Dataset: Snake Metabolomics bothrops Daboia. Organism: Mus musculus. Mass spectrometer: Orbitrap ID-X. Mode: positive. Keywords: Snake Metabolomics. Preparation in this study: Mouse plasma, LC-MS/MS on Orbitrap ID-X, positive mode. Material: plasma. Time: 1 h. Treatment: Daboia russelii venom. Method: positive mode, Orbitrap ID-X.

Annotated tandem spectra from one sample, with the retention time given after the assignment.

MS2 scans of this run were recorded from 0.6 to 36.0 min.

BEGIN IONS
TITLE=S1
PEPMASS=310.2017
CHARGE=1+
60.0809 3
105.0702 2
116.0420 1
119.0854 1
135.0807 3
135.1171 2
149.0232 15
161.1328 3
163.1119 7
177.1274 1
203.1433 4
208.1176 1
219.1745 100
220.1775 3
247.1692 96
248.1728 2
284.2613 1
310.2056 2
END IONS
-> Composition C17H28NO4+; not identified further. Estimated probability 0.99. RT 30.1 min.
Peaks:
- m/z 247.1692 C16H23O2+ loss of CH5NO2
- m/z 219.1745 C15H23O+ loss of C2H5NO3
- m/z 203.1433 C14H19O+
- m/z 163.1119 C11H15O+
- m/z 149.0232 C8H5O3+

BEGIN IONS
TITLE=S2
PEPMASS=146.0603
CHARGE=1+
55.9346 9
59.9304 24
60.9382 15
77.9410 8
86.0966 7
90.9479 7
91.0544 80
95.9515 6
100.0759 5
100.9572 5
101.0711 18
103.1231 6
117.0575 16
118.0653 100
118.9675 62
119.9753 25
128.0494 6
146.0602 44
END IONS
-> Composition C9H8NO+; not identified further. Possibly formed in the source. Estimated probability 1.00. RT 8.6 min.
Peaks:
- m/z 146.0602 C9H8NO+ precursor
- m/z 128.0494 C9H6N+ loss of H2O
- m/z 118.0653 C8H8N+ loss of CO
- m/z 117.0575 C8H7N+•
- m/z 91.0544 C7H7+ loss of C2HNO

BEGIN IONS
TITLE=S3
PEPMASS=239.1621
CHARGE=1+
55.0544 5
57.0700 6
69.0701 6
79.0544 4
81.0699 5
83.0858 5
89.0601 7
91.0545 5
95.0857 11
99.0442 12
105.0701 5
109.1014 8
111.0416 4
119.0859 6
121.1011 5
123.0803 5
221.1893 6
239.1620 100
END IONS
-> C12H24NaO3+; most likely C12H24O3 as [M+Na]+. No structure assigned. Estimated probability 0.92. RT 29.6 min.
Ranked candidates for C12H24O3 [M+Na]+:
- 12-Hydroxy lauric acid, O=C(O)CCCCCCCCCCCO, p=0.05
- 3-hydroxylauric acid, CCCCCCCCCC(O)CC(=O)O, p=0.04
- 2-hydroxyoctyl butanoate, CCCCCCC(O)COC(=O)CCC, p=0.03
- something else, p=0.88
Peaks:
- m/z 239.1620 C12H24NaO3+ precursor
- m/z 123.0803 C8H11O+
- m/z 121.1011 C9H13+
- m/z 119.0859 C9H11+
- m/z 111.0416 C4H8NaO2+
- m/z 109.1014 C8H13+
- m/z 105.0701 C8H9+
- m/z 99.0442 C5H7O2+
- m/z 95.0857 C7H11+
- m/z 91.0545 C7H7+
- m/z 83.0858 C6H11+
- m/z 81.0699 C6H9+
- m/z 79.0544 C6H7+
- m/z 69.0701 C5H9+
- m/z 57.0700 C4H9+
- m/z 55.0544 C4H7+

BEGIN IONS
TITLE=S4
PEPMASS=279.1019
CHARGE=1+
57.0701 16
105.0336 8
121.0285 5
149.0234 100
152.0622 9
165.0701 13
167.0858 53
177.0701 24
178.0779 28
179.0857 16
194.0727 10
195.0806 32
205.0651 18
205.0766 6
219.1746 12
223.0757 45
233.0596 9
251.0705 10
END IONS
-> Best ion formula, uncertain: C18H15O3+. Estimated probability 0.73. RT 29.7 min.
Peaks:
- m/z 251.0705 C16H11O3+ loss of C2H4
- m/z 233.0596 C16H9O2+ loss of C2H6O
- m/z 223.0757 C15H11O2+ loss of C3H4O
- m/z 205.0651 C15H9O+ loss of C3H6O2
- m/z 195.0806 C14H11O+ loss of C4H4O2
- m/z 179.0857 C14H11+
- m/z 178.0779 C14H10+•
- m/z 177.0701 C14H9+
- m/z 167.0858 C13H11+
- m/z 165.0701 C13H9+
- m/z 149.0234 C8H5O3+
- m/z 121.0285 C7H5O2+
- m/z 105.0336 C7H5O+

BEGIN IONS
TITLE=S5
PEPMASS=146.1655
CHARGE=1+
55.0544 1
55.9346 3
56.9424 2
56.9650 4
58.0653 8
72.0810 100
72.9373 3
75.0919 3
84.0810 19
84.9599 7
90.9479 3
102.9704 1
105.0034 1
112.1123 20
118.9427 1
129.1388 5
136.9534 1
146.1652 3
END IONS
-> Putatively spermidine (C7H19N3, [M+H]+): NCCCCNCCCN. RT 1.2 min.
Peaks:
- m/z 146.1652 C7H20N3+ precursor
- m/z 129.1388 C7H17N2+ loss of NH3
- m/z 75.0919 C3H11N2+ loss of C4H9N
- m/z 72.0810 C4H10N+ (piece *CCCCN)
- m/z 58.0653 C3H8N+ loss of C4H12N2
- m/z 55.0544 C4H7+ loss of C3H13N3

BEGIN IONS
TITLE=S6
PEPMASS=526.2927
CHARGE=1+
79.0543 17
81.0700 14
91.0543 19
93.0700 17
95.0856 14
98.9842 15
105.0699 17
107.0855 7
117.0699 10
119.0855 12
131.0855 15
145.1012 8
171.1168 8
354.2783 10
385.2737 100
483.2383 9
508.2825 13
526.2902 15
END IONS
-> Composition C27H45NO7P+; not identified further. Estimated probability 1.00. RT 30.7 min.
Peaks:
- m/z 526.2902 C27H45NO7P+ precursor
- m/z 508.2825 C27H43NO6P+ loss of H2O
- m/z 385.2737 C25H37O3+
- m/z 171.1168 C13H15+
- m/z 145.1012 C11H13+
- m/z 131.0855 C10H11+
- m/z 119.0855 C9H11+
- m/z 117.0699 C9H9+
- m/z 107.0855 C8H11+
- m/z 105.0699 C8H9+
- m/z 98.9842 H4O4P+
- m/z 95.0856 C7H11+
- m/z 93.0700 C7H9+
- m/z 91.0543 C7H7+
- m/z 81.0700 C6H9+
- m/z 79.0543 C6H7+

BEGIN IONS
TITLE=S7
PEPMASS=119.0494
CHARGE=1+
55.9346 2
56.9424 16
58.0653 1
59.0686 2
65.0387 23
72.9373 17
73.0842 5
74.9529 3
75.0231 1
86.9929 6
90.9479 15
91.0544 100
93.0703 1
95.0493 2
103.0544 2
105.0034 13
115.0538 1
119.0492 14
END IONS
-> Composition C8H7O+; not identified further. Estimated probability 0.97. RT 3.3 min.
Ranked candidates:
- Phenylacetic acid, O=C(O)Cc1ccccc1 as [M+H-H2O]+, p=0.30
- Benzofuran, c1ccc2occc2c1 as [M+H]+, p=0.07
- 2-methylbicyclo[4.1.0]hepta-1,3,5-trien-7-one, Cc1cccc2c(=O)c12 as [M+H]+, p=0.03
- 2-[(E)-but-1-en-3-ynyl]furan, C#CC=Cc1ccco1 as [M+H]+, p=0.03
- something else, p=0.57
Peaks:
- m/z 119.0492 C8H7O+ precursor
- m/z 91.0544 C7H7+ loss of CO
- m/z 65.0387 C5H5+ loss of C3H2O

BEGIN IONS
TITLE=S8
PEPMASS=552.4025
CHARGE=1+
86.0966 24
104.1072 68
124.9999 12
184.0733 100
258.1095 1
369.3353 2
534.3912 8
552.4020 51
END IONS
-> [M+H]+ of LPC 20:0, C28H58NO7P (rule-based lipid annotation). RT 32.8 min.
Peaks:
- m/z 552.4020 C28H59NO7P+ precursor
- m/z 534.3912 C28H57NO6P+ loss of H2O
- m/z 184.0733 C5H15NO4P+
- m/z 124.9999 C2H6O4P+
- m/z 104.1072 C5H14NO+
- m/z 86.0966 C5H12N+

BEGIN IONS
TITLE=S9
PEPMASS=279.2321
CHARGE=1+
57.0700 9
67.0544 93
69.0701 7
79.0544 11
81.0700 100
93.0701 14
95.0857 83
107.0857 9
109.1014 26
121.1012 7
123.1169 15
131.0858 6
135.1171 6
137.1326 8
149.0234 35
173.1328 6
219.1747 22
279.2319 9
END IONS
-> Composition C18H31O2+; not identified further. Estimated probability 1.00. RT 30.2 min.
Peaks:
- m/z 279.2319 C18H31O2+ precursor
- m/z 219.1747 C15H23O+ loss of C3H8O
- m/z 137.1326 C10H17+
- m/z 135.1171 C10H15+
- m/z 131.0858 C10H11+
- m/z 123.1169 C9H15+
- m/z 121.1012 C9H13+
- m/z 109.1014 C8H13+
- m/z 107.0857 C8H11+
- m/z 95.0857 C7H11+
- m/z 93.0701 C7H9+
- m/z 81.0700 C6H9+
- m/z 79.0544 C6H7+
- m/z 69.0701 C5H9+
- m/z 67.0544 C5H7+
- m/z 57.0700 C4H9+

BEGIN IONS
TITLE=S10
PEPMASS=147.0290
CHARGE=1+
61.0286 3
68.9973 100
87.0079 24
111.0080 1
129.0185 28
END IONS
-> Composition C5H7O5+; not identified further. Possibly formed in the source. Estimated probability 1.00. RT 2.9 min.
Peaks:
- m/z 129.0185 C5H5O4+ loss of H2O
- m/z 87.0079 C3H3O3+ loss of C2H4O2
- m/z 68.9973 C3HO2+ loss of C2H6O3

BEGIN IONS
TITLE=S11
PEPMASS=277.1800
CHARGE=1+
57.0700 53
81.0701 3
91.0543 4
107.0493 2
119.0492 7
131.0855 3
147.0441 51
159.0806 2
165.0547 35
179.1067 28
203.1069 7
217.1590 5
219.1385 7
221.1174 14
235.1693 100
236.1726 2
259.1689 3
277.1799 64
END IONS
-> Composition C17H25O3+; not identified further. Estimated probability 0.99. RT 29.9 min.
Peaks:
- m/z 277.1799 C17H25O3+ precursor
- m/z 235.1693 C15H23O2+ loss of C2H2O
- m/z 221.1174 C13H17O3+ loss of C4H8
- m/z 219.1385 C14H19O2+ loss of C3H6O
- m/z 217.1590 C15H21O+ loss of C2H4O2
- m/z 203.1069 C13H15O2+ loss of C4H10O
- m/z 179.1067 C11H15O2+ loss of C6H10O
- m/z 165.0547 C9H9O3+
- m/z 147.0441 C9H7O2+
- m/z 119.0492 C8H7O+
- m/z 57.0700 C4H9+

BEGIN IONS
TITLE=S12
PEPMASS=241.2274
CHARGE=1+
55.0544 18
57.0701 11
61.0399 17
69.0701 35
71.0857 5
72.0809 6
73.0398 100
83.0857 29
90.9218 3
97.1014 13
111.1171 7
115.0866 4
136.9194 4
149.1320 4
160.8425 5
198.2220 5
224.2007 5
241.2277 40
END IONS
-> C14H29N2O+; most likely C14H28N2O as [M+H]+. No structure assigned. Estimated probability 0.88. RT 28.3 min.
Ranked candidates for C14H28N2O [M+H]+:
- 4-undecylimidazolidin-2-one, CCCCCCCCCCCC1CNC(=O)N1, p=0.08
- 5,5-dipentyl-1,3-diazinan-2-one, CCCCCC1(CCCCC)CNC(=O)NC1, p=0.07
- 4,5,6-tri(propan-2-yl)-1,3-diazepan-2-one, CC(C)C1CNC(=O)NC(C(C)C)C1C(C)C, p=0.04
- CCCCCC1(CCCCC)CCNC(=O)N1 (in silico), p=0.03
- something else, p=0.78
Peaks:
- m/z 241.2277 C14H29N2O+ precursor
- m/z 224.2007 C14H26NO+ loss of NH3
- m/z 198.2220 C13H28N+ loss of HNCO
- m/z 115.0866 C5H11N2O+
- m/z 111.1171 C8H15+
- m/z 97.1014 C7H13+
- m/z 83.0857 C6H11+
- m/z 73.0398 C2H5N2O+
- m/z 72.0809 C4H10N+
- m/z 71.0857 C5H11+
- m/z 69.0701 C5H9+
- m/z 57.0701 C4H9+
- m/z 55.0544 C4H7+

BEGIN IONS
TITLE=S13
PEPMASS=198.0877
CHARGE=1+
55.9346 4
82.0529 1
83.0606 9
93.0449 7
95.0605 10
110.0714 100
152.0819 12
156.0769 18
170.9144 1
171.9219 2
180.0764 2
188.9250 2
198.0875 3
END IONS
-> Neutral formula C8H11N3O3 ([M+H]+); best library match N-Acetylhistidine, SMILES CC(=O)NC(Cc1cnc[nH]1)C(=O)O. RT 1.7 min.
Peaks:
- m/z 198.0875 C8H12N3O3+ precursor
- m/z 156.0769 C6H10N3O2+ loss of C2H2O
- m/z 152.0819 C7H10N3O+ loss of CH2O2
- m/z 110.0714 C5H8N3+ histidine immonium
- m/z 95.0605 C5H7N2+
- m/z 93.0449 C5H5N2+
- m/z 83.0606 C4H7N2+ (piece *Cc1cnc[nH]1)

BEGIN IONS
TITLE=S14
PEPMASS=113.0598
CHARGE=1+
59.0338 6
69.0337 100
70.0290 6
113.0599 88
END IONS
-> C6H9O2+; most likely C6H8O2 as [M+H]+. No structure assigned. Estimated probability 0.90. RT 28.8 min.
Peaks:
- m/z 113.0599 C6H9O2+ precursor
- m/z 69.0337 C4H5O+ loss of C2H4O

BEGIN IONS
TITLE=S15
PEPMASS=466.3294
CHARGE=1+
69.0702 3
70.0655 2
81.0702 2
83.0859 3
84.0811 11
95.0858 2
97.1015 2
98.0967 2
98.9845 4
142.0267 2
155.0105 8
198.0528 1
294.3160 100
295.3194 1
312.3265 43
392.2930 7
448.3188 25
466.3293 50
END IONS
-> C23H49NO6P+; most likely C23H48NO6P as [M+H]+. No structure assigned. Class: Glycerophospholipids. Estimated probability 0.97. RT 32.2 min.
Peaks:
- m/z 466.3293 C23H49NO6P+ precursor
- m/z 448.3188 C23H47NO5P+ loss of H2O
- m/z 392.2930 C20H43NO4P+ loss of C3H6O2
- m/z 312.3265 C20H42NO+
- m/z 294.3160 C20H40N+
- m/z 155.0105 C3H8O5P+
- m/z 84.0811 C5H10N+

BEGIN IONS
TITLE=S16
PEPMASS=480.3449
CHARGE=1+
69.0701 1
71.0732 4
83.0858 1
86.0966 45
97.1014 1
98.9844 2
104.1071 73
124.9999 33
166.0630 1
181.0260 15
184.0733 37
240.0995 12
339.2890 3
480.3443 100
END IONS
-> C24H51NO6P+; most likely C24H50NO6P as [M+H]+. No structure assigned. Estimated probability 0.98. RT 31.3 min.
Peaks:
- m/z 480.3443 C24H51NO6P+ precursor
- m/z 240.0995 C8H19NO5P+
- m/z 184.0733 C5H15NO4P+
- m/z 181.0260 C5H10O5P+
- m/z 124.9999 C2H6O4P+
- m/z 104.1071 C5H14NO+
- m/z 86.0966 C5H12N+

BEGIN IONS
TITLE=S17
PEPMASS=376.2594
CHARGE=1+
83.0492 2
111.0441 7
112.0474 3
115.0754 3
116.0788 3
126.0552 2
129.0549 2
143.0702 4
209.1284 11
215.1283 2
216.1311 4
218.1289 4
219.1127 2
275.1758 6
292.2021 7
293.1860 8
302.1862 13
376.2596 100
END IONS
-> Best ion formula, uncertain: C21H34N3O3+. Estimated probability 0.56. RT 29.0 min.
Peaks:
- m/z 376.2596 C21H34N3O3+ precursor
- m/z 302.1862 C17H24N3O2+ loss of C4H10O
- m/z 293.1860 C16H25N2O3+ loss of C5H9N
- m/z 292.2021 C16H26N3O2+ loss of C5H8O
- m/z 275.1758 C16H23N2O2+
- m/z 219.1127 C12H15N2O2+
- m/z 218.1289 C12H16N3O+
- m/z 209.1284 C11H17N2O2+
- m/z 143.0702 C7H11O3+
- m/z 129.0549 C6H9O3+
- m/z 126.0552 C6H8NO2+
- m/z 115.0754 C6H11O2+
- m/z 111.0441 C6H7O2+
- m/z 83.0492 C5H7O+

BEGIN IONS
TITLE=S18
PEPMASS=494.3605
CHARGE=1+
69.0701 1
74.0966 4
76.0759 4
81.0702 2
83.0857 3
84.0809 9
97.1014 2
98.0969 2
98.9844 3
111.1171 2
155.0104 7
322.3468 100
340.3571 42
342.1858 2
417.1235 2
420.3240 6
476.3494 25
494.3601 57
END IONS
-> C25H52NO6P, seen as [M+H]+: LPE O-20:1. RT 33.3 min.
Peaks:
- m/z 494.3601 C25H53NO6P+ precursor
- m/z 340.3571 C22H46NO+
- m/z 322.3468 C22H44N+
- m/z 155.0104 C3H8O5P+
- m/z 84.0809 C5H10N+

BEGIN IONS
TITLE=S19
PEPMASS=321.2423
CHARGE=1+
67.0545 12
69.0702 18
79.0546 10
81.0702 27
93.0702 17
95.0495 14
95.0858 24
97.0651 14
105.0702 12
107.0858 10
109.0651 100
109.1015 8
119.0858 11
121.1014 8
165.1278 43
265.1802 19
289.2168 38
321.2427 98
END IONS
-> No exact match. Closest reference: FA 18:2;O ([M+H-H2O]+ 279.2319), shifted by +42.0106 (+C2H2O). That gives C20H33O3+. Treat the relationship as a lead only. RT 31.2 min.
Peaks:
- m/z 321.2427 C20H33O3+ precursor
- m/z 165.1278 C11H17O+
- m/z 121.1014 C9H13+
- m/z 119.0858 C9H11+
- m/z 109.1015 C8H13+
- m/z 109.0651 C7H9O+
- m/z 107.0858 C8H11+
- m/z 105.0702 C8H9+
- m/z 97.0651 C6H9O+
- m/z 95.0858 C7H11+
- m/z 93.0702 C7H9+
- m/z 81.0702 C6H9+
- m/z 79.0546 C6H7+
- m/z 69.0702 C5H9+
- m/z 67.0545 C5H7+

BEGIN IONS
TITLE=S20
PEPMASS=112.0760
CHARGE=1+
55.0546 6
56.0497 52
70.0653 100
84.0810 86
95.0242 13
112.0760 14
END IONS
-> Composition C6H10NO+; not identified further. Estimated probability 0.99. RT 1.8 min.
Peaks:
- m/z 112.0760 C6H10NO+ precursor
- m/z 84.0810 C5H10N+ loss of CO
- m/z 70.0653 C4H8N+ loss of C2H2O
- m/z 56.0497 C3H6N+ loss of C3H4O
- m/z 55.0546 C4H7+ loss of C2H3NO

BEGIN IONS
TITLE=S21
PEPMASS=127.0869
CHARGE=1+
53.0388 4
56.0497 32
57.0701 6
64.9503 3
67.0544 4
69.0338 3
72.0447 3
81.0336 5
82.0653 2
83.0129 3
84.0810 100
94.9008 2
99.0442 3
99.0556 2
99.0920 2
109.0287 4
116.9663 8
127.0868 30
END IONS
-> Level 3: related to the [M+H]+ ion of a known compound, C=CC(=O)NC(=O)C1CCCCN1, with -C3H4O (-56.0262 Da). That gives C6H10N2O ([M+H]+). The scaffold is a hypothesis. RT 2.5 min.
Peaks:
- m/z 127.0868 C6H11N2O+ precursor
- m/z 99.0920 C5H11N2+ loss of CO
- m/z 99.0556 C4H7N2O+ loss of C2H4
- m/z 84.0810 C5H10N+ loss of HNCO
- m/z 82.0653 C5H8N+ loss of CH3NO
- m/z 72.0447 C3H6NO+ loss of C3H5N
- m/z 67.0544 C5H7+ loss of CH4N2O
- m/z 56.0497 C3H6N+ loss of C3H5NO

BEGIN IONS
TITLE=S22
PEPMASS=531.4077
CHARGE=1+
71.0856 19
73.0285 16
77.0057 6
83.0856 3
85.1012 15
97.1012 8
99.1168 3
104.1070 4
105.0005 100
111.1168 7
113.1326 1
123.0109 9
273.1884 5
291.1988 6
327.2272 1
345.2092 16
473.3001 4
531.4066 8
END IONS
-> Level 3: C30H58O5S | [M+H]+ | CCCCCCCCCCCCOC(=O)CCSCCC(=O)OCCCCCCC(O)CCCCC or isomer Chain, branch and double-bond positions are not determined. RT 32.3 min.
Peaks:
- m/z 531.4066 C30H59O5S+ precursor
- m/z 345.2092 C18H33O4S+
- m/z 291.1988 C15H31O3S+
- m/z 273.1884 C15H29O2S+
- m/z 123.0109 C3H7O3S+
- m/z 113.1326 C8H17+
- m/z 111.1168 C8H15+
- m/z 105.0005 C3H5O2S+
- m/z 99.1168 C7H15+
- m/z 97.1012 C7H13+
- m/z 85.1012 C6H13+
- m/z 83.0856 C6H11+
- m/z 77.0057 C2H5OS+
- m/z 73.0285 C3H5O2+
- m/z 71.0856 C5H11+
